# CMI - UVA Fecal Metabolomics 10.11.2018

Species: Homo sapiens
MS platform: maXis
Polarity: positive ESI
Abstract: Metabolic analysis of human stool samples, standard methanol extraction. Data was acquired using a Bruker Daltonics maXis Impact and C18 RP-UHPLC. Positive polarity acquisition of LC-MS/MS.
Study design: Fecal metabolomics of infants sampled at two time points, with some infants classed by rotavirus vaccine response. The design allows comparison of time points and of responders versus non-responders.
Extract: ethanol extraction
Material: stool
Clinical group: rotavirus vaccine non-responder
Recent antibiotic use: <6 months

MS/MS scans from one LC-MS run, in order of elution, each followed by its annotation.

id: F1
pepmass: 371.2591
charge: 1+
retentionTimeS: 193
353.2498:999 [C24H33O2+ (H2O lost)]
371.2603:599 [C24H35O3+ precursor]
335.2386:219 [C24H31O+ (2 H2O lost)]
354.2541:215
145.1025:163 [C11H13+]
197.1331:144 [C15H17+]
245.1556:134 [C16H21O2+]
159.1163:129
143.0859:124 [C11H11+]
169.1021:121 [C13H13+]
Result: The ion is C24H35O3+.

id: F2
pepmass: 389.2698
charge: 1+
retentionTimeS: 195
353.2502:999 [C24H33O2+ (2 H2O lost)]
371.2509:466
211.1486:283 [C16H19+]
335.2422:280
159.1166:217 [C12H15+]
183.1175:189 [C14H15+]
157.1006:163
171.1149:163
145.1024:162 [C11H13+]
143.0824:160
Result: The ion is C24H37O4+.
Candidates, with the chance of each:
- 7-Ketodeoxycholic acid, CC(CCC(=O)O)C1CCC2C3C(=O)CC4CC(O)CCC4(C)C3CC(O)C12C as [M+H-H2O]+ 0.09
- CC(CCC(=O)O)C1CCC2C3C(O)C(O)C4CC(O)CCC4(C)C3CC(O)C12C as [M+H-2H2O]+ 0.04
- 3alpha,12alpha-Dihydroxy-5beta-chola-7,14-dien-24-oic Acid, CC(CCC(=O)O)C1CC=C2C3=CCC4CC(O)CCC4(C)C3CC(O)C21C as [M+H]+ 0.03
- none of these 0.84

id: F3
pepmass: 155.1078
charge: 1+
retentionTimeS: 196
95.0857:999 [C7H11+ (C2H4O2 lost)]
155.1073:713 [C9H15O2+ precursor]
137.0971:589 [C9H13O+ (H2O lost)]
109.1017:532 [C8H13+ (CH2O2 lost)]
85.0291:329 [C4H5O2+ (C5H10 lost)]
99.0802:192 [C6H11O+ (C3H4O lost)]
119.0882:156
91.0551:120 [C7H7+ (C2H8O2 lost)]
95.0489:115 [C6H7O+ (C3H8O lost)]
96.0899:111
Result: The ion is C9H15O2+.

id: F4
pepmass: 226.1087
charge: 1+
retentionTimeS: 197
180.1031:999 [C10H14NO2+ (CH2O2 lost)]
182.1189:783 [C10H16NO2+ (CO2 lost)]
136.1134:589 [C9H14N+ (C2H2O4 lost)]
162.0914:308 [C10H12NO+ (CH2O2 + H2O lost)]
149.0614:292
134.0970:165 [C9H12N+ (C2H4O4 lost)]
82.0648:151 [C5H8N+]
208.0965:133 [C11H14NO3+ (H2O lost)]
183.1223:123
121.0893:118 [C8H11N+•]
Result: Ion C11H16NO4+, likely [M+H]+ of C11H15NO4; structure open.

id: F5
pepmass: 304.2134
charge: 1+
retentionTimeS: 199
302.2342:999
85.0283:980 [C4H5O2+]
156.1037:867
258.1723:441 [C13H24NO4+ (C2H6O lost)]
243.1600:377 [C13H23O4+ (C2H7NO lost)]
174.1140:204 [C8H16NO3+]
85.0649:196 [C5H9O+]
220.1574:194
82.0662:180 [C5H8N+]
185.1179:112 [C10H17O3+]
Result: acylcarnitine; CAR 8:0;O; C15H29NO5; [M+H]+.

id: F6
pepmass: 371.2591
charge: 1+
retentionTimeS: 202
353.2486:999 [C24H33O2+ (H2O lost)]
371.2580:450 [C24H35O3+ precursor]
354.2537:213
211.1492:175 [C16H19+]
335.2392:169 [C24H31O+ (2 H2O lost)]
237.1643:112 [C18H21+]
159.1175:105 [C12H15+]
105.0688:102
155.0865:101 [C12H11+]
143.0846:100
Result: The ion is C24H35O3+.

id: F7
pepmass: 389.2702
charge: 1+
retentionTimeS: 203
353.2479:999 [C24H33O2+ (2 H2O lost)]
371.2603:575 [C24H35O3+ (H2O lost)]
335.2374:267 [C24H31O+ (3 H2O lost)]
354.2502:179
147.1175:158 [C11H15+]
159.1168:143 [C12H15+]
95.0857:124 [C7H11+]
372.2622:120
211.1486:119 [C16H19+]
237.1610:119
Result: The ion is C24H37O4+.

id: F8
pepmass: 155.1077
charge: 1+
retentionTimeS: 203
155.1074:999 [C9H15O2+ precursor]
95.0857:901 [C7H11+ (C2H4O2 lost)]
109.1011:494 [C8H13+ (CH2O2 lost)]
137.0972:388 [C9H13O+ (H2O lost)]
85.0286:292 [C4H5O2+ (C5H10 lost)]
99.0809:260 [C6H11O+ (C3H4O lost)]
119.0853:219 [C9H11+ (2 H2O lost)]
101.0603:144 [C5H9O2+ (C4H6 lost)]
127.1133:140
93.0692:133 [C7H9+ (C2H6O2 lost)]
Result: The ion is C9H15O2+.

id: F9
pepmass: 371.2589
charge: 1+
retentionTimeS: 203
353.2484:999 [C24H33O2+ (H2O lost)]
371.2613:523 [C24H35O3+ precursor]
335.2394:354 [C24H31O+ (2 H2O lost)]
354.2541:303
159.1171:230 [C12H15+]
252.1887:170 [C19H24+•]
133.1016:165 [C10H13+]
237.1662:164
121.1024:163 [C9H13+]
95.0859:152 [C7H11+]
Result: The ion is C24H35O3+.

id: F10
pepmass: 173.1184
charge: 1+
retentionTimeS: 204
155.1076:999 [C9H15O2+ (H2O lost)]
95.0853:219 [C7H11+ (C2H6O3 lost)]
109.1025:188 [C8H13+ (CH2O2 + H2O lost)]
156.1117:117
137.0972:107 [C9H13O+ (2 H2O lost)]
93.0691:53
99.0436:52 [C5H7O2+ (C4H10O lost)]
85.0286:50
119.0867:45
81.0697:36
Result: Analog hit: delta-Decalactone | CCCCCC1CCCC(=O)O1 | [M+H]+ | delta +1.9793 | +O -CH2. That gives C9H16O3 ([M+H]+). The scaffold is a hypothesis.

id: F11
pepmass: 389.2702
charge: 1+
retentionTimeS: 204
353.2500:999 [C24H33O2+ (2 H2O lost)]
371.2592:533 [C24H35O3+ (H2O lost)]
159.1165:314 [C12H15+]
389.2700:244 [C24H37O4+ precursor]
109.1013:234 [C8H13+]
372.2668:226 [C24H36O3+•]
335.2382:203 [C24H31O+ (3 H2O lost)]
171.1172:188 [C13H15+]
145.1021:185 [C11H13+]
245.1391:169
Result: The ion is C24H37O4+. Class: Steroids and steroid derivatives.

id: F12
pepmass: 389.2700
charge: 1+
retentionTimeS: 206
371.2613:999 [C24H35O3+ (H2O lost)]
353.2491:307 [C24H33O2+ (2 H2O lost)]
372.2637:271
389.2742:251 [C24H37O4+ precursor]
335.2417:167
81.0694:144 [C6H9+]
261.1490:124 [C16H21O3+]
105.0692:87
199.1492:87 [C15H19+]
211.1509:87
Result: The ion is C24H37O4+. Class: Steroids and steroid derivatives.
Candidates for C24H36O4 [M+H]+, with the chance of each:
- 3,12-Diketocholanic acid, CC(CCC(=O)O)C1CCC2C3CCC4CC(=O)CCC4(C)C3CC(=O)C12C 0.11
- 3alpha-Hydroxy-15-oxo-5beta-chol-8-en-24-oic Acid, CC(CCC(=O)O)C1CC(=O)C2C3=C(CCC21C)C1(C)CCC(O)CC1CC3 0.04
- 3,7-Diketocholanic acid, CC(CCC(=O)O)C1CCC2C3C(=O)CC4CC(=O)CCC4(C)C3CCC12C 0.04
- none of these 0.81

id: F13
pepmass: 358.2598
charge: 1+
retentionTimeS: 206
358.2603:999 [C19H36NO5+ precursor]
95.0858:160 [C7H11+]
155.1439:155 [C10H19O+]
137.1333:137 [C10H17+]
81.0696:98 [C6H9+]
299.1873:82 [C16H27O5+ (C3H9N lost)]
85.0286:76 [C4H5O2+]
356.2455:28
144.1033:24 [C7H14NO2+]
145.0507:17 [C6H9O4+]
Result: acylcarnitine; CAR 12:1;O; C19H35NO5; [M+H]+.

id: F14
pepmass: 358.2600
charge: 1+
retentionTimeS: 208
358.2610:999 [C19H36NO5+ precursor]
95.0856:158 [C7H11+]
155.1443:135 [C10H19O+]
85.0288:109 [C4H5O2+]
137.1329:100 [C10H17+]
81.0697:90 [C6H9+]
356.2477:57
299.1843:53
144.1018:35 [C7H14NO2+]
83.0853:26 [C6H11+]
Result: CAR 12:1;O, C19H35NO5, [M+H]+; acylcarnitine by its class-specific fragments.

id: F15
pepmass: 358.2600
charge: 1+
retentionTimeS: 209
358.2601:999 [C19H36NO5+ precursor]
95.0859:328 [C7H11+]
81.0697:198 [C6H9+]
155.1436:157 [C10H19O+]
137.1340:113
85.0285:72 [C4H5O2+]
299.1856:35 [C16H27O5+ (C3H9N lost)]
144.1012:27
356.2701:26
156.1475:24
Result: The ion is C19H36NO5+.

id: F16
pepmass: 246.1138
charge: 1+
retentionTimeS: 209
121.0648:999 [C8H9O+]
246.1147:337 [C14H16NO3+ precursor]
91.0541:163 [C7H7+]
228.1042:138
122.0699:138
202.1223:103 [C13H16NO+ (CO2 lost)]
93.0708:101 [C7H9+]
126.0570:101
227.1880:56
105.0358:51
Result: The ion is C14H16NO3+.

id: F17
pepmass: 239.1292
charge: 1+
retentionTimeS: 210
163.0765:999 [C10H11O2+ (C3H8O2 lost)]
105.0340:759 [C7H5O+]
164.0795:112
196.1354:80
106.0371:80
77.0392:55 [C6H5+]
194.1188:54
138.0557:40
150.1290:33
94.0659:22
Result: Ion C13H19O4+, likely [M+H]+ of C13H18O4; structure open. Class: Benzene and substituted derivatives.
Candidates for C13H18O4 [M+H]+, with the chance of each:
- 1-(2-hydroxypropoxy)propan-2-yl benzoate, CC(O)COCC(C)OC(=O)c1ccccc1 0.30
- 3-(3-hydroxypropoxy)propyl benzoate, O=C(OCCCOCCCO)c1ccccc1 0.12
- 2-(2-hydroxypropoxy)propyl benzoate, CC(O)COC(C)COC(=O)c1ccccc1 0.06
- 1-(1-hydroxypropan-2-yloxy)propan-2-yl benzoate, CC(CO)OCC(C)OC(=O)c1ccccc1 0.06
- 2-(1-hydroxypropan-2-yloxy)propyl benzoate, CC(CO)OC(C)COC(=O)c1ccccc1 0.03
- none of these 0.43

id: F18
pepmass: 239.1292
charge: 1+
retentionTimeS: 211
163.0762:999 [C10H11O2+ (C3H8O2 lost)]
105.0341:850 [C7H5O+]
196.1347:489
138.0550:231
150.1291:199
94.0654:186
194.1191:164
164.0791:154
77.0383:81 [C6H5+]
106.0385:69
Result: Ion C13H19O4+, likely [M+H]+ of C13H18O4; structure open.
Candidates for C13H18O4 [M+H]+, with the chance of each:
- 1-(2-hydroxypropoxy)propan-2-yl benzoate, CC(O)COCC(C)OC(=O)c1ccccc1 0.07
- 1-(1-hydroxypropan-2-yloxy)propan-2-yl benzoate, CC(CO)OCC(C)OC(=O)c1ccccc1 0.03
- none of these 0.90

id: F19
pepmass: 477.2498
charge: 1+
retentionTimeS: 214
163.0764:999 [C10H11O2+]
105.0335:300 [C7H5O+]
239.1294:110 [C13H19O4+]
164.0794:104
106.0379:39
117.0911:30
261.1121:27
Result: The ion is C26H37O8+.
Candidates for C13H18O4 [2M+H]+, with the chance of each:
- 1-(2-hydroxypropoxy)propan-2-yl benzoate, CC(O)COCC(C)OC(=O)c1ccccc1 0.30
- 3-(3-hydroxypropoxy)propyl benzoate, O=C(OCCCOCCCO)c1ccccc1 0.12
- 1-(1-hydroxypropan-2-yloxy)propan-2-yl benzoate, CC(CO)OCC(C)OC(=O)c1ccccc1 0.08
- 2-(2-hydroxypropoxy)propyl benzoate, CC(O)COC(C)COC(=O)c1ccccc1 0.07
- none of these 0.43

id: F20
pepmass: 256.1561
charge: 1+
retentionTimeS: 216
163.0764:999 [C10H11O2+ (C3H11NO2 lost)]
105.0340:488 [C7H5O+]
117.0915:192 [C6H13O2+]
164.0797:125
197.0133:105
179.0031:90
160.9926:87
215.0238:85
239.1275:48 [C13H19O4+ (NH3 lost)]
197.0836:48
Result: Ion C13H22NO4+, likely [M+NH4]+ of C13H18O4; structure open.
Candidates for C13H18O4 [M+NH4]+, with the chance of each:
- 1-(2-hydroxypropoxy)propan-2-yl benzoate, CC(O)COCC(C)OC(=O)c1ccccc1 0.28
- 1-(1-hydroxypropan-2-yloxy)propan-2-yl benzoate, CC(CO)OCC(C)OC(=O)c1ccccc1 0.09
- 2-(2-hydroxypropoxy)propyl benzoate, CC(O)COC(C)COC(=O)c1ccccc1 0.07
- 2-(1-hydroxypropan-2-yloxy)propyl benzoate, CC(CO)OC(C)COC(=O)c1ccccc1 0.03
- none of these 0.53

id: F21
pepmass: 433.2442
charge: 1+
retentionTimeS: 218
245.1400:999 [C12H21O5+]
227.1297:653 [C12H19O4+]
415.2371:372
397.2248:204 [C21H33O7+ (2 H2O lost)]
189.1133:203 [C9H17O4+]
125.0967:188 [C8H13O+]
171.1032:150 [C9H15O3+]
97.1015:125 [C7H13+]
246.1431:112
228.1326:102
Result: Best ion formula, uncertain: C21H37O9+.

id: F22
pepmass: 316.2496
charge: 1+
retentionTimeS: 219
316.2498:999 [C17H34NO4+ precursor]
85.0283:759 [C4H5O2+]
257.1766:211 [C14H25O4+ (C3H9N lost)]
155.1438:54 [C10H19O+]
258.1798:30
144.1028:29
86.0315:25
149.0607:17
Result: Lipid: CAR 10:0 (C17H33NO4, [M+H]+).

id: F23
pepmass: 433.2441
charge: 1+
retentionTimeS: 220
227.1293:999 [C12H19O4+]
245.1390:733 [C12H21O5+]
415.2344:645 [C21H35O8+ (H2O lost)]
125.0960:307 [C8H13O+]
235.1347:305 [C14H19O3+]
97.1016:292 [C7H13+]
189.1142:290
397.2240:264 [C21H33O7+ (2 H2O lost)]
171.1026:191 [C9H15O3+]
83.0854:127 [C6H11+]
Result: Best ion formula, uncertain: C21H37O9+.

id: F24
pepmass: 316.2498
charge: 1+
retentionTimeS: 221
316.2500:999 [C17H34NO4+ precursor]
85.0284:904 [C4H5O2+]
257.1772:158 [C14H25O4+ (C3H9N lost)]
149.0607:88 [C9H9O2+]
155.1460:56
258.1791:47
86.0332:39
144.1041:26
105.0377:26
Result: The ion is C17H34NO4+. Class: Fatty Acyls.

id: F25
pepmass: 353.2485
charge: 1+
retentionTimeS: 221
353.2492:999 [C24H33O2+ precursor]
271.1702:609 [C18H23O2+ (C6H10 lost)]
335.2386:393 [C24H31O+ (H2O lost)]
245.1557:352 [C16H21O2+]
143.0861:350 [C11H11+]
157.1018:270 [C12H13+]
183.1181:264 [C14H15+]
145.1017:241 [C11H13+]
155.0859:226 [C12H11+]
128.0621:222 [C10H8+•]
Result: The ion is C24H33O2+.

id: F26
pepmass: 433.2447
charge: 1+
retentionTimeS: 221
227.1288:999 [C12H19O4+]
415.2347:831 [C21H35O8+ (H2O lost)]
245.1390:673 [C12H21O5+]
125.0960:400 [C8H13O+]
171.1017:322 [C9H15O3+]
97.1011:246 [C7H13+]
397.2263:188
189.1140:166
235.1343:142 [C14H19O3+]
83.0864:125 [C6H11+]
Result: Best ion formula, uncertain: C21H37O9+.

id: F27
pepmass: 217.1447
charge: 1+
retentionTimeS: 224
217.1454:999 [C11H21O4+ precursor]
125.0973:914 [C8H13O+ (C3H8O3 lost)]
153.0920:470 [C9H13O2+ (C2H8O2 lost)]
97.1018:465 [C7H13+]
107.0863:251 [C8H11+]
83.0851:224 [C6H11+]
199.1342:207 [C11H19O3+ (H2O lost)]
171.1371:185
171.1028:161 [C9H15O3+ (C2H6O lost)]
135.0824:159
Result: The ion is C11H21O4+.

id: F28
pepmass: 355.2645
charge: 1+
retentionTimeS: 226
355.2648:999 [C24H35O2+ precursor]
145.1011:489 [C11H13+]
159.1180:373 [C12H15+]
119.0849:305
81.0695:242 [C6H9+]
161.1334:221 [C12H17+]
135.1168:184 [C10H15+]
133.1010:164 [C10H13+]
95.0853:146 [C7H11+]
149.1332:121 [C11H17+]
Result: The ion is C24H35O2+.

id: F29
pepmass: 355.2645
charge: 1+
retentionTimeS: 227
355.2654:999 [C24H35O2+ precursor]
159.1174:620 [C12H15+]
107.0861:441 [C8H11+]
353.2278:251
147.1218:241
135.1178:238 [C10H15+]
145.1026:220 [C11H13+]
81.0690:217
173.1322:217 [C13H17+]
117.0709:188 [C9H9+]
Result: The ion is C24H35O2+.

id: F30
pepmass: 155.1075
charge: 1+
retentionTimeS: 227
109.1020:999 [C8H13+ (CH2O2 lost)]
137.0968:221 [C9H13O+ (H2O lost)]
155.1083:217 [C9H15O2+ precursor]
81.0336:90 [C5H5O+ (C4H10O lost)]
110.1058:87
95.0502:64 [C6H7O+ (C3H8O lost)]
95.0863:62 [C7H11+ (C2H4O2 lost)]
99.0454:44 [C5H7O2+ (C4H8 lost)]
81.0700:40 [C6H9+ (C3H6O2 lost)]
119.0849:28
Result: Ion C9H15O2+, likely [M+H]+ of C9H14O2; structure open.
Candidates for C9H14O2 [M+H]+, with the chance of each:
- 2-nonen-4-olide, CCCCCC1C=CC(=O)O1 0.43
- 2-butan-2-yl-2,3-dihydropyran-6-one, CCC(C)C1CC=CC(=O)O1 0.05
- 2-butyl-3-methyl-2H-furan-5-one, CCCCC1OC(=O)C=C1C 0.03
- none of these 0.49

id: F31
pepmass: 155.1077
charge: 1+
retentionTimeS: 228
109.1017:999 [C8H13+ (CH2O2 lost)]
137.0965:306 [C9H13O+ (H2O lost)]
155.1084:222 [C9H15O2+ precursor]
110.1045:104
95.0491:83 [C6H7O+ (C3H8O lost)]
95.0863:82 [C7H11+ (C2H4O2 lost)]
81.0333:53 [C5H5O+ (C4H10O lost)]
119.0864:35
81.0693:32
93.0706:31
Result: The ion is C9H15O2+.

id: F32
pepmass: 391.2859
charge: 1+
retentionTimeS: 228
355.2654:999 [C24H35O2+ (2 H2O lost)]
373.2760:749 [C24H37O3+ (H2O lost)]
257.2282:425 [C19H29+]
255.2114:340 [C19H27+]
169.0859:294 [C9H13O3+]
356.2665:241
203.1786:229
374.2781:226
95.0852:212 [C7H11+]
121.1025:201 [C9H13+]
Result: The ion is C24H39O4+.

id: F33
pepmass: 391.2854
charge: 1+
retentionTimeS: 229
355.2648:999 [C24H35O2+ (2 H2O lost)]
373.2737:693 [C24H37O3+ (H2O lost)]
255.2134:389
257.2285:299 [C19H29+]
356.2732:220 [C24H36O2+•]
169.0884:205
167.1087:198
203.1810:181 [C15H23+]
121.1022:156 [C9H13+]
119.0863:149 [C9H11+]
Result: The ion is C24H39O4+. Class: Steroids and steroid derivatives.

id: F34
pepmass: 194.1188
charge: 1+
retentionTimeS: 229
194.1181:999 [C11H16NO2+ precursor]
138.0558:804 [C7H8NO2+ (C4H8 lost)]
148.1136:205
82.0643:157
92.0496:138 [C6H6N+]
94.0642:109
93.0562:99
135.0419:88
139.0595:77
77.0393:70 [C6H5+]
Result: Ion C11H16NO2+, likely [M+H]+ of C11H15NO2; structure open.
Candidates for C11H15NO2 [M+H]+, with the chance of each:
- 4-(Butylamino)benzoic acid, CCCCNc1ccc(C(=O)O)cc1 0.04
- Butyl 4-aminobenzoate, CCCCOC(=O)c1ccc(N)cc1 0.04
- Isobutamben, CC(C)COC(=O)c1ccc(N)cc1 0.03
- none of these 0.89

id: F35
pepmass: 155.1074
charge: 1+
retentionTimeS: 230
109.1016:999 [C8H13+ (CH2O2 lost)]
137.0972:285 [C9H13O+ (H2O lost)]
155.1091:162
110.1046:116
95.0859:72 [C7H11+ (C2H4O2 lost)]
81.0346:62 [C5H5O+ (C4H10O lost)]
81.0700:59 [C6H9+ (C3H6O2 lost)]
95.0488:48 [C6H7O+ (C3H8O lost)]
83.0866:30
99.0451:23
Result: The ion is C9H15O2+.

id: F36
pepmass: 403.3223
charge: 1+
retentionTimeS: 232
385.3123:999 [C26H41O2+ (H2O lost)]
386.3161:214
403.3211:154 [C26H43O3+ precursor]
253.1972:140
145.1019:140 [C11H13+]
367.3017:139 [C26H39O+ (2 H2O lost)]
239.1794:120
129.0906:119 [C7H13O2+]
213.1662:105
95.0856:104 [C7H11+]
Result: The ion is C26H43O3+. Class: Steroids and steroid derivatives.

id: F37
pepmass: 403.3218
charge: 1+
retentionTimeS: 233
385.3133:999 [C26H41O2+ (H2O lost)]
95.0857:170 [C7H11+]
367.3015:168 [C26H39O+ (2 H2O lost)]
213.1637:146 [C16H21+]
253.1948:143
403.3238:139 [C26H43O3+ precursor]
159.1191:136
119.0867:126 [C9H11+]
173.1324:124 [C13H17+]
145.1009:117 [C11H13+]
Result: The ion is C26H43O3+.

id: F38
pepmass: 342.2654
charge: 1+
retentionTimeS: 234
342.2654:999 [C19H36NO4+ precursor]
85.0284:636 [C4H5O2+]
283.1924:171 [C16H27O4+ (C3H9N lost)]
181.1596:45 [C12H21O+]
163.1496:39 [C12H19+]
144.1031:35 [C7H14NO2+]
284.1930:27
86.0336:23
81.0698:20
95.0867:18
Result: Level 3: CAR 12:1 | C19H35NO4 | [M+H]+.
